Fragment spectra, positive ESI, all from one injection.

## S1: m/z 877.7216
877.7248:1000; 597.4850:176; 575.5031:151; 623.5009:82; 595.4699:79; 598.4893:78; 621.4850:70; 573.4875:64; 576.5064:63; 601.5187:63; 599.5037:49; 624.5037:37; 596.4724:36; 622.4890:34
Likely formula C55H98O6 ([M+Na]+, ion C55H98NaO6+). Likely class: Glycerolipids. (p = 0.96). Retention 1638 s.
Assigned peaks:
  573.4875 = C37H65O4+
  575.5031 = C37H67O4+
  599.5037 = C39H67O4+
  601.5187 = C39H69O4+
  621.4850 = C39H66NaO4+
  877.7248 = C55H98NaO6+ (precursor)

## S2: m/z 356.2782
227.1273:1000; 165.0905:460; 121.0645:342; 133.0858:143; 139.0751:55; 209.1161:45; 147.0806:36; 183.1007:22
Composition C20H38NO4+; not identified further. Likely class: Benzene and substituted derivatives. (p = 1.00). Retention 387 s.
Assigned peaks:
  121.0645 = C8H9O+
  139.0751 = C8H11O2+
  165.0905 = C10H13O2+ (C10H25NO2 lost)
  227.1273 = C12H19O4+ (C8H19N lost)

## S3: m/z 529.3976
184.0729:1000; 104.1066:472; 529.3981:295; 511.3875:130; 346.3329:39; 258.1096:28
The ion is best explained as C32H53N2O4+. Retention 463 s.
Assigned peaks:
  104.1066 = C5H14NO+
  184.0729 = C9H12O4+•
  511.3875 = C32H51N2O3+ (H2O lost)
  529.3981 = C32H53N2O4+ (precursor)

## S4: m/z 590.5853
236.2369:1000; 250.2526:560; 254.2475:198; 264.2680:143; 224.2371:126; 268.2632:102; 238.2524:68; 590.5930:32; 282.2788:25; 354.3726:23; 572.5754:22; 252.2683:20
Composition C39H76NO2+; not identified further. Likely class: Sphingolipids. (p = 0.99). Retention 1448 s.
Assigned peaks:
  224.2371 = C15H30N+
  236.2369 = C16H30N+
  238.2524 = C16H32N+
  250.2526 = C17H32N+
  254.2475 = C16H32NO+
  264.2680 = C18H34N+
  268.2632 = C17H34NO+

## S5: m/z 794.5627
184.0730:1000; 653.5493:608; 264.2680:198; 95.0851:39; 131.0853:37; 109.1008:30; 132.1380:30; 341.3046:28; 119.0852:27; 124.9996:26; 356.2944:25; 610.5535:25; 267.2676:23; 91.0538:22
Composition C45H81NO8P+; not identified further. Likely class: Glycerophospholipids. (p = 0.99). Retention 1276 s.
Assigned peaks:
  184.0730 = C5H15NO4P+
  264.2680 = C18H34N+
  653.5493 = C43H73O4+ (C2H8NO4P lost)

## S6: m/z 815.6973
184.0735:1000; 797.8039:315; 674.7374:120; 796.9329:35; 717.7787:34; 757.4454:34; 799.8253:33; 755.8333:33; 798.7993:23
SM 42:1;O2, C47H95N2O6P, [M+H]+; sphingomyelin by its class-specific fragments. Retention 1498 s.
Assigned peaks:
  184.0735 = C5H15NO4P+

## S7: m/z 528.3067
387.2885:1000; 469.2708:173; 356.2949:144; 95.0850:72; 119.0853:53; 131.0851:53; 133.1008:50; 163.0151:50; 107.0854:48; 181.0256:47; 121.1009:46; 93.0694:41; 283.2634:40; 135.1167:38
lysophosphatidylethanolamine; LPE 22:5; C27H46NO7P; [M+H]+. Retention 431 s.
Assigned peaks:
  93.0694 = C7H9+
  95.0850 = C7H11+
  107.0854 = C8H11+
  119.0853 = C9H11+
  121.1009 = C9H13+
  131.0851 = C10H11+
  133.1008 = C10H13+
  163.0151 = C5H8O4P+
  181.0256 = C5H10O5P+
  356.2949 = C24H38NO+ (C3H9O6P lost)
  387.2885 = C25H39O3+ (C2H8NO4P lost)
  469.2708 = C25H42O6P+ (C2H5NO lost)

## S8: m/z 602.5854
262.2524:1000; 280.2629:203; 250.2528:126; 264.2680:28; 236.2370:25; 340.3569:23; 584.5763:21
Composition C40H76NO2+; not identified further. Likely class: Fatty Acyls. (p = 1.00). Retention 1424 s.
Assigned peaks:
  250.2528 = C17H32N+
  262.2524 = C18H32N+
  280.2629 = C18H34NO+

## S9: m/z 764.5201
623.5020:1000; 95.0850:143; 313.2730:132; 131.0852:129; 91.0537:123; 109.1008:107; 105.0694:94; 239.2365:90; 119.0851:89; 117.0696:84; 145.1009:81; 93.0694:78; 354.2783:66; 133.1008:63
PE 38:6, C43H74NO8P, [M+H]+; phosphatidylethanolamine by its class-specific fragments. Retention 1127 s.
Assigned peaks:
  91.0537 = C7H7+
  93.0694 = C7H9+
  95.0850 = C7H11+
  105.0694 = C8H9+
  109.1008 = C8H13+
  117.0696 = C9H9+
  119.0851 = C9H11+
  131.0852 = C10H11+
  133.1008 = C10H13+
  145.1009 = C11H13+
  239.2365 = C16H31O+
  313.2730 = C19H37O3+
  354.2783 = C24H36NO+
  623.5020 = C41H67O4+ (C2H8NO4P lost)

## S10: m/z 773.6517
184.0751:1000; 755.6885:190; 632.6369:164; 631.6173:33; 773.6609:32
Composition C44H90N2O6P+; not identified further. (p = 0.99). Retention 1349 s.
Assigned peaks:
  184.0751 = C12H10NO+

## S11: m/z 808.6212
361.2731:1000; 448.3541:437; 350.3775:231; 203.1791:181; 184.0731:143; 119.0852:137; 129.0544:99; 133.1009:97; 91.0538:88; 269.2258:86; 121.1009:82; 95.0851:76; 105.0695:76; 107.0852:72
Composition C47H87NO7P+; not identified further. Likely class: Glycerophospholipids. (p = 0.99). Retention 1447 s.
Assigned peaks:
  91.0538 = C7H7+
  95.0851 = C7H11+
  105.0695 = C8H9+
  107.0852 = C8H11+
  119.0852 = C9H11+
  121.1009 = C9H13+
  129.0544 = C6H9O3+
  133.1009 = C10H13+
  184.0731 = C5H15NO4P+
  203.1791 = C15H23+
  269.2258 = C20H29+
  350.3775 = C24H48N+
  361.2731 = C23H37O3+
  448.3541 = C24H51NO4P+

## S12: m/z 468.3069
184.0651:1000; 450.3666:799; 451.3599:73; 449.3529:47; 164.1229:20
Composition C22H47NO7P+; not identified further. Likely class: Glycerophospholipids. (p = 0.95). Retention 364 s.

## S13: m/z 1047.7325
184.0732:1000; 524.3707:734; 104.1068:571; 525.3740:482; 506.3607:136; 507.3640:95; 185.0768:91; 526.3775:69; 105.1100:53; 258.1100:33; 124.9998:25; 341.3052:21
Composition C52H109N2O14P2+; not identified further. Likely class: Glycerophospholipids. (p = 0.99). Retention 548 s.
Assigned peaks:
  104.1068 = C5H14NO+
  184.0732 = C5H15NO4P+
  507.3640 = C25H51N2O8+

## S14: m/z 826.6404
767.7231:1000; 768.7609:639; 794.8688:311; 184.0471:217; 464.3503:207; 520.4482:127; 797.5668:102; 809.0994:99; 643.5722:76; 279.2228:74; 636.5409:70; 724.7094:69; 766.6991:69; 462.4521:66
Unknown. Retention 1205 s.

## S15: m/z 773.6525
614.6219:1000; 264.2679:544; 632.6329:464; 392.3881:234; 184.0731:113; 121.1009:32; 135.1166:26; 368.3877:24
Composition C44H90N2O6P+; not identified further. Likely class: Organic phosphoric acids and derivatives. (p = 1.00). Retention 1463 s.
Assigned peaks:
  184.0731 = C5H15NO4P+
  264.2679 = C18H34N+
  392.3881 = C26H50NO+
  614.6219 = C42H80NO+ (C2H10NO5P lost)
  632.6329 = C42H82NO2+ (C2H8NO4P lost)

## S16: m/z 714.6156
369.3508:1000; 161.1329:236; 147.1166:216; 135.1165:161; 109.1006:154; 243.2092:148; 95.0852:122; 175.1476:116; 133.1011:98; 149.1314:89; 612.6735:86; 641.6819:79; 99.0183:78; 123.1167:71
CE 22:6, C49H76O2, [M+NH4]+; cholesteryl ester by its class-specific fragments. Retention 1676 s.
Assigned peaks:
  95.0852 = C7H11+
  109.1006 = C8H13+
  123.1167 = C9H15+
  133.1011 = C10H13+
  135.1165 = C10H15+
  147.1166 = C11H15+
  149.1314 = C11H17+
  161.1329 = C12H17+
  175.1476 = C13H19+
  243.2092 = C18H27+
  369.3508 = C27H45+

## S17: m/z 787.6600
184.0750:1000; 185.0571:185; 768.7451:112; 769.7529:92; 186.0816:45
No confident match or formula. Retention 1343 s.

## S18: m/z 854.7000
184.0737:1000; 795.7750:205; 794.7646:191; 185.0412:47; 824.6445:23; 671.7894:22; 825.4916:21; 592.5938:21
[M+H]+ of PC O-42:3, C50H96NO7P (rule-based lipid annotation). Retention 1445 s.
Assigned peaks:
  184.0737 = C5H15NO4P+

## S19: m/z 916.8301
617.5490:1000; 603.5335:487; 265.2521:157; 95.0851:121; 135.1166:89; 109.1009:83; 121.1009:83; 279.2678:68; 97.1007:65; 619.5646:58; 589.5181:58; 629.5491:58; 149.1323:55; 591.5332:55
Lipid: TG 55:3 (C58H106O6, [M+NH4]+). Retention 1710 s.
Assigned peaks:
  95.0851 = C7H11+
  97.1007 = C7H13+
  109.1009 = C8H13+
  121.1009 = C9H13+
  135.1166 = C10H15+
  149.1323 = C11H17+
  265.2521 = C18H33O+
  279.2678 = C19H35O+
  589.5181 = C38H69O4+
  591.5332 = C38H71O4+
  603.5335 = C39H71O4+
  617.5490 = C40H73O4+
  619.5646 = C40H75O4+
  629.5491 = C41H73O4+

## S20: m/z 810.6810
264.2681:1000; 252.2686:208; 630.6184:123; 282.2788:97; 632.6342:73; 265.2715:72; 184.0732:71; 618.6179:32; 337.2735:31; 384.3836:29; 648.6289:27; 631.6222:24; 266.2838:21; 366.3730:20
Fragments are those of a hexosylceramide. Mass fits HexCer 18:1;O2/24:1, C48H91NO8, as [M+H]+. Retention 1453 s.
Assigned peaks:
  252.2686 = C17H34N+
  264.2681 = C18H34N+
  282.2788 = C18H36NO+
  630.6184 = C42H80NO2+ (C6H12O6 lost)
  632.6342 = C42H82NO2+ (C6H10O6 lost)

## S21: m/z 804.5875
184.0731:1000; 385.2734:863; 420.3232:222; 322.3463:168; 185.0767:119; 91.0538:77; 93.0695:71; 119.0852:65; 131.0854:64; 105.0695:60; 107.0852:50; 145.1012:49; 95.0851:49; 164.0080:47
Composition C47H83NO7P+; not identified further. Likely class: Glycerophospholipids. (p = 1.00). Retention 1370 s.
Assigned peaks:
  91.0538 = C7H7+
  93.0695 = C7H9+
  95.0851 = C7H11+
  105.0695 = C8H9+
  107.0852 = C8H11+
  119.0852 = C9H11+
  131.0854 = C10H11+
  145.1012 = C11H13+
  184.0731 = C5H15NO4P+
  322.3463 = C22H44N+
  385.2734 = C25H37O3+
  420.3232 = C22H47NO4P+

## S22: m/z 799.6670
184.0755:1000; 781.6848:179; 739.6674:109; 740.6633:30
Likely formula C46H91N2O6P ([M+H]+, ion C46H92N2O6P+). Likely class: Sphingolipids. (p = 0.99). Retention 1387 s.
Assigned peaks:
  184.0755 = C12H10NO+

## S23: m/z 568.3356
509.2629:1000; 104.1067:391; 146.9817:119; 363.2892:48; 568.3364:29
Likely formula C28H52NO7P ([M+Na]+, ion C28H52NNaO7P+). Likely class: Glycerophospholipids. (p = 0.93). Retention 438 s.
Assigned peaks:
  104.1067 = C5H14NO+
  146.9817 = C2H5NaO4P+
  363.2892 = C23H39O3+
  509.2629 = C25H43NaO7P+ (C3H9N lost)
  568.3364 = C28H52NNaO7P+ (precursor)

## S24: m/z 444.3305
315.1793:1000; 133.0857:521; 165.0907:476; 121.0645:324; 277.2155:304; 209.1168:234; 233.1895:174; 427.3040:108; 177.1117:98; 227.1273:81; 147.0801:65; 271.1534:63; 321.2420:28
Composition C24H46NO6+; not identified further. Likely class: Benzene and substituted derivatives. (p = 1.00). Retention 371 s.
Assigned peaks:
  121.0645 = C8H9O+
  147.0801 = C10H11O+
  165.0907 = C10H13O2+
  209.1168 = C12H17O3+
  227.1273 = C12H19O4+
  233.1895 = C16H25O+
  271.1534 = C14H23O5+ (C10H23NO lost)
  315.1793 = C16H27O6+ (C8H19N lost)
  427.3040 = C24H43O6+ (NH3 lost)

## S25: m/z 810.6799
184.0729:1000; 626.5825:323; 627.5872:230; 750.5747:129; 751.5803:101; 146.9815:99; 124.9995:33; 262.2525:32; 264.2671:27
No confident match or formula. Retention 1423 s.

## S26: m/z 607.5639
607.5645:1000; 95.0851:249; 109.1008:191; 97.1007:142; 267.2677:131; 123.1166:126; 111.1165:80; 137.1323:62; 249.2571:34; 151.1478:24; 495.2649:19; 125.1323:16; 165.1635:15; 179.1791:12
Composition C39H75O4+; not identified further. Likely class: Glycerolipids. (p = 1.00). Retention 1507 s.
Assigned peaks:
  95.0851 = C7H11+
  97.1007 = C7H13+
  109.1008 = C8H13+
  111.1165 = C8H15+
  123.1166 = C9H15+
  125.1323 = C9H17+
  137.1323 = C10H17+
  151.1478 = C11H19+
  165.1635 = C12H21+
  179.1791 = C13H23+
  249.2571 = C18H33+
  267.2677 = C18H35O+
  607.5645 = C39H75O4+ (precursor)

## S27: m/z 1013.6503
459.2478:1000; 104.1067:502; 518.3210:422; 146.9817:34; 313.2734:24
Composition C48H100N2NaO14P2+; not identified further. Likely class: Glycerophospholipids. (p = 0.99). Retention 455 s.
Assigned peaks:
  104.1067 = C5H14NO+

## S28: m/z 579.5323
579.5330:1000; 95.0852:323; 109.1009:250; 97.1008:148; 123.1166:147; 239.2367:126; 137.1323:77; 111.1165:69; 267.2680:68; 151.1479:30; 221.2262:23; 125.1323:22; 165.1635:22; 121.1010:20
Composition C37H71O4+; not identified further. Likely class: Glycerolipids. (p = 1.00). Retention 1733 s.
Assigned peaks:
  95.0852 = C7H11+
  97.1008 = C7H13+
  109.1009 = C8H13+
  111.1165 = C8H15+
  121.1010 = C9H13+
  123.1166 = C9H15+
  125.1323 = C9H17+
  137.1323 = C10H17+
  151.1479 = C11H19+
  165.1635 = C12H21+
  221.2262 = C16H29+
  239.2367 = C16H31O+
  267.2680 = C18H35O+
  579.5330 = C37H71O4+ (precursor)

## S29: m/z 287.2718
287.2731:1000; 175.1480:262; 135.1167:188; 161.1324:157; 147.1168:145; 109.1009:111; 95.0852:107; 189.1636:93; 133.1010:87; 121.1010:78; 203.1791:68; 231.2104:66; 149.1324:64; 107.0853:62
Composition C21H35+; not identified further. (p = 0.99). Retention 1718 s.
Assigned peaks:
  95.0852 = C7H11+ (C14H24 lost)
  107.0853 = C8H11+ (C13H24 lost)
  109.1009 = C8H13+ (C13H22 lost)
  121.1010 = C9H13+ (C12H22 lost)
  133.1010 = C10H13+ (C11H22 lost)
  135.1167 = C10H15+ (C11H20 lost)
  147.1168 = C11H15+ (C10H20 lost)
  149.1324 = C11H17+ (C10H18 lost)
  161.1324 = C12H17+ (C9H18 lost)
  175.1480 = C13H19+ (C8H16 lost)
  189.1636 = C14H21+ (C7H14 lost)
  203.1791 = C15H23+ (C6H12 lost)
  231.2104 = C17H27+ (C4H8 lost)
  287.2731 = C21H35+ (precursor)

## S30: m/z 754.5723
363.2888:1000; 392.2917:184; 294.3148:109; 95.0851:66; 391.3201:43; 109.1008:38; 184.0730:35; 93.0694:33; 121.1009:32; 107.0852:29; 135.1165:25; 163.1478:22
Composition C43H81NO7P+; not identified further. Likely class: Glycerophospholipids. (p = 1.00). Retention 1348 s.
Assigned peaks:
  95.0851 = C7H11+
  294.3148 = C20H40N+
  363.2888 = C23H39O3+
  391.3201 = C25H43O3+
  392.2917 = C20H43NO4P+

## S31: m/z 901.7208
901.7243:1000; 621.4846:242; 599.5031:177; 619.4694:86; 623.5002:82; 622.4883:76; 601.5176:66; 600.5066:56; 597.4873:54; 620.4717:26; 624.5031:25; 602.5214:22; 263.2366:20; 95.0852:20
Likely formula C57H98O6 ([M+Na]+, ion C57H98NaO6+). Likely class: Glycerolipids. (p = 0.98). Retention 1616 s.
Assigned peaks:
  95.0852 = C7H11+
  263.2366 = C18H31O+
  597.4873 = C39H65O4+
  599.5031 = C39H67O4+
  901.7243 = C57H98NaO6+ (precursor)

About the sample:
Sample origin: Homo sapiens
MS platform: LTQ Velos ETD
Study design: Plasma lipidomics (LC-MS/MS) and metabolomics of patients with undiagnosed diseases and their family members, compared with a reference population of healthy individuals. Runs include blanks and NIST plasma and pooled QC samples across batches.
Material: blood plasma
Method: LC-MS/MS lipidomics, positive mode
Dataset: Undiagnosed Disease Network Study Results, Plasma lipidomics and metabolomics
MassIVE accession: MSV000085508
